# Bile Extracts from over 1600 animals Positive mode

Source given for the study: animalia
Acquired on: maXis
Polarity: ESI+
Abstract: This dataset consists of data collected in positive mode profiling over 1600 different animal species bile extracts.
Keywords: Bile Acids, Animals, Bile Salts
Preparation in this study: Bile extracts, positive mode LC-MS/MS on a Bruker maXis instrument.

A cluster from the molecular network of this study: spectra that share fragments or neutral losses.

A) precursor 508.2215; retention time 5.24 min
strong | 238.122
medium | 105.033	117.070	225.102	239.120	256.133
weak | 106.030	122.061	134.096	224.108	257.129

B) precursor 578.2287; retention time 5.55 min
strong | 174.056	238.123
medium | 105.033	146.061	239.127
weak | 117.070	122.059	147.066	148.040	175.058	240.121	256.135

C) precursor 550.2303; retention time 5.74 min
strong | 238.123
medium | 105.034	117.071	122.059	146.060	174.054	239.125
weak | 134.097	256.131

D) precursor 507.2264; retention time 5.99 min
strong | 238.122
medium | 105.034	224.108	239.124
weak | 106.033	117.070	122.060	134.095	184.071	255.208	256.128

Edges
A - D: 0.995 (+N -CH)
C - D: 43.004 (+CHNO)
B - C: 27.998 (+CO)

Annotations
D: Fragment formulas: 238.122 C16H16NO+, 224.108 C15H14NO+, 117.070 C9H9+, 105.034 C7H5O+. Tentative: Asperphenamate (C32H30N2O4, [M+H]+), O=C(NC(COC(=O)C(Cc1ccccc1)NC(=O)c1ccccc1)Cc1ccccc1)c1ccccc1, or a close isomer.
A: Peaks explained: 238.122 C16H16NO+, 105.033 C7H5O+. Ion formula C31H30N3O4+; adduct and structure open. Class: Carboxylic acids and derivatives. (p = 0.98)
C: Formula C33H31N3O5 ([M+H]+), rings plus double bonds: 20. No structure assigned.
B: Peaks explained: 256.135 C16H18NO2+, 238.123 C16H16NO+, 174.056 C10H8NO2+, 146.061 C9H8NO+, 117.070 C9H9+, 105.033 C7H5O+. Ion formula C34H32N3O6+; adduct and structure open. (p = 0.97)
